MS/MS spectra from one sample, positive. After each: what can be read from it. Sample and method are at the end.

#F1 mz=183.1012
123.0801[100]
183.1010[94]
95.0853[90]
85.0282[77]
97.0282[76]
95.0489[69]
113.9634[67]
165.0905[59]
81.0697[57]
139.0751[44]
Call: Composition C10H15O3+; not identified further. Estimated probability 0.99. Eluted at 1.3 min.
Assigned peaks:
- 183.1010 C10H15O3+ (precursor)
- 165.0905 C10H13O2+ loss of H2O
- 139.0751 C8H11O2+ loss of C2H4O
- 123.0801 C8H11O+ loss of C2H4O2
- 97.0282 C5H5O2+ loss of C5H10O
- 95.0853 C7H11+ loss of C3H4O3
- 95.0489 C6H7O+ loss of C4H8O2
- 85.0282 C4H5O2+ loss of C6H10O
- 81.0697 C6H9+

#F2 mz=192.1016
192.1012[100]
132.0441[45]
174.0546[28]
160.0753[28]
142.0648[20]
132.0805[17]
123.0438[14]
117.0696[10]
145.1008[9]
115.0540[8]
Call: Composition C11H14NO2+; not identified further. Estimated probability 0.98. Eluted at 1.3 min.
Assigned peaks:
- 192.1012 C11H14NO2+ (precursor)
- 160.0753 C10H10NO+ loss of CH4O
- 142.0648 C10H8N+ loss of CH6O2
- 132.0805 C9H10N+ loss of C2H4O2
- 132.0441 C8H6NO+ loss of C3H8O
- 123.0438 C7H7O2+ loss of C4H7N
- 117.0696 C9H9+ loss of C2H5NO2
- 115.0540 C9H7+ loss of C2H7NO2

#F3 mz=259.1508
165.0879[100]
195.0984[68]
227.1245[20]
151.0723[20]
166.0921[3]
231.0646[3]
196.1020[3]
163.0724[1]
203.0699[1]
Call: Likely formula C9H18N6O3 ([M+H]+, ion C9H19N6O3+). Likely class: Triazines. Estimated probability 0.97. Eluted at 1.3 min.
Ranked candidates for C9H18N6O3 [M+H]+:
- 45% COCNc1nc(NCOC)nc(NCOC)n1
- 24% COCNc1nc(N)nc(N(COC)COC)n1
- 31% not listed
Assigned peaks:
- 227.1245 C8H15N6O2+ loss of CH4O
- 195.0984 C7H11N6O+ loss of C2H8O2
- 165.0879 C6H9N6+ loss of C3H10O3

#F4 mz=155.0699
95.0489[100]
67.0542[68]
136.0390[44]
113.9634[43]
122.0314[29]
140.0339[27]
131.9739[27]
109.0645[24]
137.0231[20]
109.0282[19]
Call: Composition C8H11O3+; not identified further. Estimated probability 0.99. Eluted at 1.4 min.
Assigned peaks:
- 109.0645 C7H9O+ loss of CH2O2
- 109.0282 C6H5O2+ loss of C2H6O
- 95.0489 C6H7O+ loss of C2H4O2
- 67.0542 C5H7+ loss of C3H4O3

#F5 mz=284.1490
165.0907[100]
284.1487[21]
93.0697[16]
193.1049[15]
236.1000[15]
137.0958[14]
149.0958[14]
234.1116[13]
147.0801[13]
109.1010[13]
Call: Composition C14H22NO5+; not identified further. Estimated probability 0.94. Eluted at 1.4 min.
Assigned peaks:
- 284.1487 C14H22NO5+ (precursor)
- 234.1116 C13H16NO3+ loss of CH6O2
- 165.0907 C10H13O2+
- 149.0958 C10H13O+
- 147.0801 C10H11O+
- 137.0958 C9H13O+
- 109.1010 C8H13+
- 93.0697 C7H9+

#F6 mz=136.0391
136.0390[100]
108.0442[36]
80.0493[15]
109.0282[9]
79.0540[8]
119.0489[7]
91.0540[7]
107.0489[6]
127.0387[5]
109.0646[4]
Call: Composition C7H6NO2+; not identified further. Estimated probability 0.98. Eluted at 1.4 min.
Assigned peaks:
- 136.0390 C7H6NO2+ (precursor)
- 109.0282 C6H5O2+ loss of HCN
- 108.0442 C6H6NO+ loss of CO
- 80.0493 C5H6N+ loss of C2O2

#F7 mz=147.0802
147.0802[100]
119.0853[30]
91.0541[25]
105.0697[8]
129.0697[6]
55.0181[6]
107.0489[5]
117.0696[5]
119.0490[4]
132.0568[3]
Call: Composition C10H11O+; not identified further. Estimated probability 1.00. Eluted at 1.4 min.
Assigned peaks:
- 147.0802 C10H11O+ (precursor)
- 132.0568 C9H8O+•
- 129.0697 C10H9+ loss of H2O
- 119.0853 C9H11+ loss of CO
- 119.0490 C8H7O+ loss of C2H4
- 117.0696 C9H9+ loss of CH2O
- 107.0489 C7H7O+ loss of C3H4
- 105.0697 C8H9+ loss of C2H2O
- 91.0541 C7H7+ loss of C3H4O
- 55.0181 C3H3O+ loss of C7H8

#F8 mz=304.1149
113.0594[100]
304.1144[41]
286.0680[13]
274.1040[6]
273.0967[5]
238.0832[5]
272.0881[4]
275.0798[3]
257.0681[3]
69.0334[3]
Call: Likely formula C14H19NO5 ([M+Na]+, ion C14H19NNaO5+). Estimated probability 0.93. Eluted at 1.4 min.
Assigned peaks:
- 304.1144 C14H19NNaO5+ (precursor)
- 274.1040 C13H17NNaO4+ loss of CH2O
- 272.0881 C13H15NNaO4+ loss of CH4O
- 113.0594 C6H9O2+

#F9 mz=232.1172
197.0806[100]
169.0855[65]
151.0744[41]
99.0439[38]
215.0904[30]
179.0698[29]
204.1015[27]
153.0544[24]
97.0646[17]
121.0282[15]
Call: Likely formula C10H14O5 ([M+NH4]+, ion C10H18NO5+). Estimated probability 0.99. Eluted at 1.4 min.
Assigned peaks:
- 215.0904 C10H15O5+ loss of NH3
- 197.0806 C10H13O4+ loss of H2O + NH3
- 179.0698 C10H11O3+ loss of 2 H2O + NH3
- 169.0855 C9H13O3+ loss of CH5NO2
- 153.0544 C8H9O3+ loss of C2H9NO2
- 151.0744 C9H11O2+ loss of CH7NO3
- 121.0282 C7H5O2+
- 99.0439 C5H7O2+
- 97.0646 C6H9O+

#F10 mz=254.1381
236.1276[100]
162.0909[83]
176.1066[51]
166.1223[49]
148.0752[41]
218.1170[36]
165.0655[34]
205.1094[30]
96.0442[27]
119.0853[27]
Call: Likely formula C13H19NO4 ([M+H]+, ion C13H20NO4+). Estimated probability 0.84. Eluted at 1.4 min.
Assigned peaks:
- 236.1276 C13H18NO3+ loss of H2O
- 218.1170 C13H16NO2+ loss of 2 H2O
- 205.1094 C12H15NO2+•
- 176.1066 C11H14NO+ loss of C2H6O3
- 166.1223 C10H16NO+ loss of C3H4O3
- 162.0909 C10H12NO+ loss of C3H8O3
- 148.0752 C9H10NO+
- 119.0853 C9H11+
- 96.0442 C5H6NO+

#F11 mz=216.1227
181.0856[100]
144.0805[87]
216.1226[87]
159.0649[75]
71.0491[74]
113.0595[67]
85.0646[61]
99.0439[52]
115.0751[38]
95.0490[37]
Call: Composition C10H18NO4+; not identified further. Estimated probability 0.94. Eluted at 1.4 min.
Assigned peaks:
- 216.1226 C10H18NO4+ (precursor)
- 181.0856 C10H13O3+ loss of H2O + NH3
- 159.0649 C7H11O4+ loss of C3H7N
- 115.0751 C6H11O2+
- 113.0595 C6H9O2+
- 99.0439 C5H7O2+
- 95.0490 C6H7O+
- 85.0646 C5H9O+
- 71.0491 C4H7O+

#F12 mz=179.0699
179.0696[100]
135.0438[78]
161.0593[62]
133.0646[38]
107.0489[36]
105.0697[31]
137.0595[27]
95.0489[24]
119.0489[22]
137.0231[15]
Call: Composition C10H11O3+; not identified further. Estimated probability 1.00. Eluted at 1.4 min.
Assigned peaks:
- 179.0696 C10H11O3+ (precursor)
- 161.0593 C10H9O2+ loss of H2O
- 137.0595 C8H9O2+ loss of C2H2O
- 137.0231 C7H5O3+ loss of C3H6
- 135.0438 C8H7O2+ loss of C2H4O
- 133.0646 C9H9O+ loss of CH2O2
- 119.0489 C8H7O+ loss of C2H4O2
- 107.0489 C7H7O+ loss of C3H4O2
- 105.0697 C8H9+ loss of C2H2O3
- 95.0489 C6H7O+ loss of C4H4O2

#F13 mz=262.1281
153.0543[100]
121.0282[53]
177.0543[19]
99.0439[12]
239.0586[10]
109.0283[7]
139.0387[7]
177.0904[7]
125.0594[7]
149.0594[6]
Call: Likely formula C11H16O6 ([M+NH4]+, ion C11H20NO6+). Estimated probability 0.97. Eluted at 1.4 min.
Assigned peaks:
- 177.0543 C10H9O3+ loss of CH11NO3
- 153.0543 C8H9O3+
- 149.0594 C9H9O2+
- 139.0387 C7H7O3+
- 125.0594 C7H9O2+
- 121.0282 C7H5O2+
- 109.0283 C6H5O2+
- 99.0439 C5H7O2+

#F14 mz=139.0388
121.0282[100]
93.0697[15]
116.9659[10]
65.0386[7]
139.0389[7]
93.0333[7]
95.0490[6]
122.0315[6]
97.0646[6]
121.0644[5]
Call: Composition C7H7O3+; not identified further. Estimated probability 1.00. Eluted at 1.5 min.
Assigned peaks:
- 139.0389 C7H7O3+ (precursor)
- 121.0282 C7H5O2+ loss of H2O
- 95.0490 C6H7O+ loss of CO2
- 93.0333 C6H5O+ loss of CH2O2
- 65.0386 C5H5+ loss of C2H2O3

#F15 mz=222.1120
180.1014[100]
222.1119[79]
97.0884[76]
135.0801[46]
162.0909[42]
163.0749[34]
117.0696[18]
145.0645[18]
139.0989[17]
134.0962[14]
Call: Composition C12H16NO3+; not identified further. Estimated probability 1.00. Eluted at 1.5 min.
Assigned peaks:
- 222.1119 C12H16NO3+ (precursor)
- 180.1014 C10H14NO2+ loss of C2H2O
- 163.0749 C10H11O2+ loss of C2H5NO
- 162.0909 C10H12NO+ loss of C2H4O2
- 145.0645 C10H9O+ loss of C2H7NO2
- 135.0801 C9H11O+ loss of C3H5NO2
- 134.0962 C9H12N+ loss of C3H4O3
- 117.0696 C9H9+

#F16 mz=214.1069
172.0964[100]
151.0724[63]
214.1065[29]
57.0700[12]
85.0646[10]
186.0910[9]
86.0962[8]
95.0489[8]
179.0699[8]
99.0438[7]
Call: Composition C10H16NO4+; not identified further. Estimated probability 1.00. Eluted at 1.5 min.
Assigned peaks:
- 214.1065 C10H16NO4+ (precursor)
- 179.0699 C10H11O3+ loss of H2O + NH3
- 172.0964 C8H14NO3+ loss of C2H2O
- 99.0438 C5H7O2+
- 95.0489 C6H7O+
- 86.0962 C5H12N+
- 85.0646 C5H9O+
- 57.0700 C4H9+

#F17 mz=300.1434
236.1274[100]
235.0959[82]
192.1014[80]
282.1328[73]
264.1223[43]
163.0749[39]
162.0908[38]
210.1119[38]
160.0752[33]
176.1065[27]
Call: Likely formula C14H21NO6 ([M+H]+, ion C14H22NO6+). Estimated probability 0.95. Eluted at 1.6 min.
Assigned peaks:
- 282.1328 C14H20NO5+ loss of H2O
- 264.1223 C14H18NO4+ loss of 2 H2O
- 236.1274 C13H18NO3+ loss of CH2O2 + H2O
- 235.0959 C13H15O4+ loss of CH7NO2
- 210.1119 C11H16NO3+ loss of C3H6O3
- 192.1014 C11H14NO2+
- 176.1065 C11H14NO+
- 163.0749 C10H11O2+
- 162.0908 C10H12NO+
- 160.0752 C10H10NO+

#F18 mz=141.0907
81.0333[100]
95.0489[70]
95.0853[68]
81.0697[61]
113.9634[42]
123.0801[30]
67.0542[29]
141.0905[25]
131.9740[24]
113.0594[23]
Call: Composition C8H13O2+; not identified further. Estimated probability 1.00. Eluted at 1.6 min.
Assigned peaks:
- 141.0905 C8H13O2+ (precursor)
- 123.0801 C8H11O+ loss of H2O
- 113.0594 C6H9O2+ loss of C2H4
- 95.0853 C7H11+ loss of CH2O2
- 95.0489 C6H7O+ loss of C2H6O
- 81.0697 C6H9+ loss of C2H4O2
- 81.0333 C5H5O+ loss of C3H8O
- 67.0542 C5H7+ loss of C3H6O2

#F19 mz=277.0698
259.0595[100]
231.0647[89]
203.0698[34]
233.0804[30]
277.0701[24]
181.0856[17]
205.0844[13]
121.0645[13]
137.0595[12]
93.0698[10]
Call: Likely formula C14H12O6 ([M+H]+, ion C14H13O6+). Estimated probability 0.91. Eluted at 1.6 min.
Assigned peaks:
- 277.0701 C14H13O6+ (precursor)
- 259.0595 C14H11O5+ loss of H2O
- 233.0804 C13H13O4+ loss of CO2
- 231.0647 C13H11O4+ loss of CH2O2
- 203.0698 C12H11O3+ loss of C2H2O3
- 137.0595 C8H9O2+
- 121.0645 C8H9O+
- 93.0698 C7H9+

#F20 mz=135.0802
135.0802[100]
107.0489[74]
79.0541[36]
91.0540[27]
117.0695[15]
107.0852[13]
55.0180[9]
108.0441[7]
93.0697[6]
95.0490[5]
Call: Composition C9H11O+; not identified further. Estimated probability 1.00. Eluted at 1.6 min.
Assigned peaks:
- 135.0802 C9H11O+ (precursor)
- 117.0695 C9H9+ loss of H2O
- 107.0852 C8H11+ loss of CO
- 107.0489 C7H7O+ loss of C2H4
- 95.0490 C6H7O+ loss of C3H4
- 93.0697 C7H9+ loss of C2H2O
- 91.0540 C7H7+ loss of C2H4O
- 79.0541 C6H7+ loss of C3H4O
- 55.0180 C3H3O+ loss of C6H8

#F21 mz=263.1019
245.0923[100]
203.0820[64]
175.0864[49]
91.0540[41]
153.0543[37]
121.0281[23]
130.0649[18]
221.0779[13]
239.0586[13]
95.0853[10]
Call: Likely formula C13H14N2O4 ([M+H]+, ion C13H15N2O4+). Likely class: Carboxylic acids and derivatives. Estimated probability 0.93. Eluted at 1.6 min.
Ranked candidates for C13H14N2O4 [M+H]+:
- 46% O=C(O)CC1NC(=O)C(Cc2ccccc2)NC1=O
- 54% not listed
Assigned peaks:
- 245.0923 C13H13N2O3+ loss of H2O
- 203.0820 C11H11N2O2+ loss of C2H4O2
- 175.0864 C10H11N2O+ loss of C3H4O3
- 153.0543 C8H9O3+
- 130.0649 C9H8N+
- 121.0281 C7H5O2+
- 95.0853 C7H11+
- 91.0540 C7H7+

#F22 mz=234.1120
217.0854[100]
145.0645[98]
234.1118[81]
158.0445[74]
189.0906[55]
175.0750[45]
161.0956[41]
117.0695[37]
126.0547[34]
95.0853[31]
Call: Composition C13H16NO3+; not identified further. Estimated probability 1.00. Eluted at 1.6 min.
Assigned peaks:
- 234.1118 C13H16NO3+ (precursor)
- 217.0854 C13H13O3+ loss of NH3
- 189.0906 C12H13O2+ loss of CH3NO
- 175.0750 C11H11O2+ loss of C2H5NO
- 161.0956 C11H13O+ loss of C2H3NO2
- 145.0645 C10H9O+ loss of C3H7NO2
- 126.0547 C6H8NO2+
- 117.0695 C9H9+
- 95.0853 C7H11+

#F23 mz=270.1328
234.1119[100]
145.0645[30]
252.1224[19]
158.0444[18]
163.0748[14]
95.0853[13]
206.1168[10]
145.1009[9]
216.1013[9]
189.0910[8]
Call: Likely formula C13H19NO5 ([M+H]+, ion C13H20NO5+). Estimated probability 0.87. Eluted at 1.6 min.
Assigned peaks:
- 252.1224 C13H18NO4+ loss of H2O
- 234.1119 C13H16NO3+ loss of 2 H2O
- 216.1013 C13H14NO2+ loss of 3 H2O
- 206.1168 C12H16NO2+ loss of CH2O2 + H2O
- 189.0910 C12H13O2+ loss of CH7NO3
- 163.0748 C10H11O2+
- 158.0444 C6H8NO4+
- 145.1009 C11H13+
- 145.0645 C10H9O+
- 95.0853 C7H11+

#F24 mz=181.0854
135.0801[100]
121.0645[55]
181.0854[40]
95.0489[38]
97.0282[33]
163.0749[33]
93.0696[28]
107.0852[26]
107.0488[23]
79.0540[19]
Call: Composition C10H13O3+; not identified further. Estimated probability 1.00. May be an in-source fragment of F19. Eluted at 1.6 min.
Assigned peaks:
- 181.0854 C10H13O3+ (precursor)
- 163.0749 C10H11O2+ loss of H2O
- 135.0801 C9H11O+ loss of CH2O2
- 121.0645 C8H9O+ loss of C2H4O2
- 107.0852 C8H11+ loss of C2H2O3
- 107.0488 C7H7O+ loss of C3H6O2
- 97.0282 C5H5O2+ loss of C5H8O
- 95.0489 C6H7O+ loss of C4H6O2
- 93.0696 C7H9+ loss of C3H4O3
- 79.0540 C6H7+

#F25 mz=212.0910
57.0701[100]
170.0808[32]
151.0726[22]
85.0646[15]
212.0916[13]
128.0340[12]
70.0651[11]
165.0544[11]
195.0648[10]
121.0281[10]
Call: Composition C10H14NO4+; not identified further. Estimated probability 1.00. Eluted at 1.6 min.
Assigned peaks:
- 212.0916 C10H14NO4+ (precursor)
- 195.0648 C10H11O4+ loss of NH3
- 170.0808 C8H12NO3+ loss of C2H2O
- 165.0544 C9H9O3+ loss of CH5NO
- 128.0340 C5H6NO3+ loss of C5H8O
- 121.0281 C7H5O2+ loss of C3H9NO2
- 85.0646 C5H9O+
- 70.0651 C4H8N+
- 57.0701 C4H9+

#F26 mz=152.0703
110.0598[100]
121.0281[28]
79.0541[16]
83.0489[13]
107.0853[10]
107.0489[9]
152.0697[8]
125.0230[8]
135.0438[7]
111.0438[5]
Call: Composition C8H10NO2+; not identified further. Estimated probability 1.00. Eluted at 1.7 min.
Assigned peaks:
- 152.0697 C8H10NO2+ (precursor)
- 135.0438 C8H7O2+ loss of NH3
- 121.0281 C7H5O2+ loss of CH5N
- 111.0438 C6H7O2+ loss of C2H3N
- 110.0598 C6H8NO+ loss of C2H2O
- 107.0489 C7H7O+ loss of CH3NO
- 83.0489 C5H7O+ loss of C3H3NO
- 79.0541 C6H7+ loss of C2H3NO2

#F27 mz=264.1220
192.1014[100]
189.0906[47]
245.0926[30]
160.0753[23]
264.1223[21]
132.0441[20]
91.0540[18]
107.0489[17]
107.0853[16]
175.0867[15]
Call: Composition C14H18NO4+; not identified further. Estimated probability 0.99. Eluted at 1.8 min.
Assigned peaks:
- 264.1223 C14H18NO4+ (precursor)
- 192.1014 C11H14NO2+ loss of C3H4O2
- 189.0906 C12H13O2+ loss of C2H5NO2
- 160.0753 C10H10NO+
- 132.0441 C8H6NO+
- 107.0853 C8H11+
- 107.0489 C7H7O+
- 91.0540 C7H7+

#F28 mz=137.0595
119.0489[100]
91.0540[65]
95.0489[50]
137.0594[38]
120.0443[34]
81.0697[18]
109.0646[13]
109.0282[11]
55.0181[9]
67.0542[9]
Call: Composition C8H9O2+; not identified further. Estimated probability 1.00. Eluted at 1.8 min.
Assigned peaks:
- 137.0594 C8H9O2+ (precursor)
- 119.0489 C8H7O+ loss of H2O
- 109.0646 C7H9O+ loss of CO
- 109.0282 C6H5O2+ loss of C2H4
- 95.0489 C6H7O+ loss of C2H2O
- 91.0540 C7H7+ loss of CH2O2
- 81.0697 C6H9+ loss of C2O2
- 67.0542 C5H7+ loss of C3H2O2
- 55.0181 C3H3O+ loss of C5H6O

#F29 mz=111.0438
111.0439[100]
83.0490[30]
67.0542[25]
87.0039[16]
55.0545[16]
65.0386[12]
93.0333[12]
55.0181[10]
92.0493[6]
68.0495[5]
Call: Composition C6H7O2+; not identified further. Estimated probability 1.00. Eluted at 1.8 min.
Assigned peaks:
- 111.0439 C6H7O2+ (precursor)
- 93.0333 C6H5O+ loss of H2O
- 83.0490 C5H7O+ loss of CO
- 67.0542 C5H7+ loss of CO2
- 65.0386 C5H5+ loss of CH2O2
- 55.0545 C4H7+ loss of C2O2
- 55.0181 C3H3O+ loss of C3H4O

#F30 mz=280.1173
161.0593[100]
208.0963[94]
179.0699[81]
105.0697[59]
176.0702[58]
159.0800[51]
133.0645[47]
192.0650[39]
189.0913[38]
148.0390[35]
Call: Composition C14H18NO5+; not identified further. Estimated probability 0.99. Eluted at 1.8 min.
Assigned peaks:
- 208.0963 C11H14NO3+ loss of C3H4O2
- 192.0650 C10H10NO3+ loss of C4H8O2
- 189.0913 C12H13O2+ loss of C2H5NO3
- 179.0699 C10H11O3+
- 176.0702 C10H10NO2+
- 161.0593 C10H9O2+
- 159.0800 C11H11O+
- 148.0390 C8H6NO2+
- 133.0645 C9H9O+
- 105.0697 C8H9+

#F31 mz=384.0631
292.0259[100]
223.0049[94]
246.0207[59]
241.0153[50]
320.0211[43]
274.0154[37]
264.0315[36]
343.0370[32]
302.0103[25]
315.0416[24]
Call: Unknown. Eluted at 1.9 min.

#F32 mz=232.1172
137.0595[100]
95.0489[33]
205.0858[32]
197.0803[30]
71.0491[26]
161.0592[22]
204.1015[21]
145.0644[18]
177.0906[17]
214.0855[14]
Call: Composition C10H18NO5+; not identified further. Estimated probability 0.92. Eluted at 1.9 min.
Assigned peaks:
- 197.0803 C10H13O4+ loss of H2O + NH3
- 161.0592 C10H9O2+ loss of H9NO3
- 137.0595 C8H9O2+ loss of C2H9NO3
- 95.0489 C6H7O+
- 71.0491 C4H7O+

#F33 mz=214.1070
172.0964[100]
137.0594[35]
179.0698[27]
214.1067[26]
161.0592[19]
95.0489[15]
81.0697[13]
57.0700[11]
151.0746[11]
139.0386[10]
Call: Composition C10H16NO4+; not identified further. Estimated probability 1.00. Eluted at 1.9 min.
Assigned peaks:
- 214.1067 C10H16NO4+ (precursor)
- 179.0698 C10H11O3+ loss of H2O + NH3
- 172.0964 C8H14NO3+ loss of C2H2O
- 161.0592 C10H9O2+ loss of 2 H2O + NH3
- 151.0746 C9H11O2+ loss of CH5NO2
- 139.0386 C7H7O3+ loss of C3H9NO
- 137.0594 C8H9O2+ loss of C2H7NO2
- 95.0489 C6H7O+
- 81.0697 C6H9+
- 57.0700 C4H9+

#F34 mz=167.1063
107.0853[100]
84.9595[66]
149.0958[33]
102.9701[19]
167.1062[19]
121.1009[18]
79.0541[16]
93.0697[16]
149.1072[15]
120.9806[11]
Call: Composition C10H15O2+; not identified further. Estimated probability 1.00. Eluted at 1.9 min.
Assigned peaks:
- 167.1062 C10H15O2+ (precursor)
- 149.0958 C10H13O+ loss of H2O
- 107.0853 C8H11+ loss of C2H4O2
- 93.0697 C7H9+ loss of C3H6O2
- 79.0541 C6H7+ loss of C4H8O2

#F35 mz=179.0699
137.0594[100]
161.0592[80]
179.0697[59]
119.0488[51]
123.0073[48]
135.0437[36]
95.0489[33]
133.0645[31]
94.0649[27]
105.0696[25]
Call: Composition C10H11O3+; not identified further. Estimated probability 1.00. Eluted at 1.9 min.
Assigned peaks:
- 179.0697 C10H11O3+ (precursor)
- 161.0592 C10H9O2+ loss of H2O
- 137.0594 C8H9O2+ loss of C2H2O
- 135.0437 C8H7O2+ loss of C2H4O
- 133.0645 C9H9O+ loss of CH2O2
- 119.0488 C8H7O+ loss of C2H4O2
- 105.0696 C8H9+ loss of C2H2O3
- 95.0489 C6H7O+ loss of C4H4O2

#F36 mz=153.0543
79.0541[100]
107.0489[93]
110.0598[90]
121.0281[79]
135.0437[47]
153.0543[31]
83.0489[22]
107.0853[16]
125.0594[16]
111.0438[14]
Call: Composition C8H9O3+; not identified further. Estimated probability 1.00. Eluted at 1.9 min.
Assigned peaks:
- 153.0543 C8H9O3+ (precursor)
- 135.0437 C8H7O2+ loss of H2O
- 125.0594 C7H9O2+ loss of CO
- 121.0281 C7H5O2+ loss of CH4O
- 111.0438 C6H7O2+ loss of C2H2O
- 107.0489 C7H7O+ loss of CH2O2
- 83.0489 C5H7O+ loss of C3H2O2
- 79.0541 C6H7+ loss of C2H2O3

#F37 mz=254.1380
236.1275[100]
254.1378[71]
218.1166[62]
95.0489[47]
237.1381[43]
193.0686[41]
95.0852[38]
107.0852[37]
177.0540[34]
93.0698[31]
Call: Likely formula C13H19NO4 ([M+H]+, ion C13H20NO4+). Estimated probability 0.91. Eluted at 1.9 min.
Assigned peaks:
- 254.1378 C13H20NO4+ (precursor)
- 236.1275 C13H18NO3+ loss of H2O
- 218.1166 C13H16NO2+ loss of 2 H2O
- 177.0540 C10H9O3+ loss of C3H11NO
- 107.0852 C8H11+
- 95.0852 C7H11+
- 95.0489 C6H7O+
- 93.0698 C7H9+

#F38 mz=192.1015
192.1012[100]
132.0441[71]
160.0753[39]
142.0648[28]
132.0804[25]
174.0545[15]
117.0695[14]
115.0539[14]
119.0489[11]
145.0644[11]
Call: Composition C11H14NO2+; not identified further. Estimated probability 0.98. Eluted at 1.9 min.
Assigned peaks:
- 192.1012 C11H14NO2+ (precursor)
- 160.0753 C10H10NO+ loss of CH4O
- 145.0644 C10H9O+ loss of CH5NO
- 142.0648 C10H8N+ loss of CH6O2
- 132.0804 C9H10N+ loss of C2H4O2
- 132.0441 C8H6NO+ loss of C3H8O
- 119.0489 C8H7O+ loss of C3H7NO
- 117.0695 C9H9+ loss of C2H5NO2
- 115.0539 C9H7+ loss of C2H7NO2

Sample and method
Organism: Alternaria
Acquired on: Q Exactive
Study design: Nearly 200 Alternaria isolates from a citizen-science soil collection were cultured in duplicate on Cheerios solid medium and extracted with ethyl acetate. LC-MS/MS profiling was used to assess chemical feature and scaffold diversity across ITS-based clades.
Extract: ethyl acetate
Time: 3 weeks
Material: fungal culture extract
Method: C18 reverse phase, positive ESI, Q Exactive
Data set: Chemical and Genetic Fungal Diversity
Keywords: LCMS, ALTERNARIA
Repository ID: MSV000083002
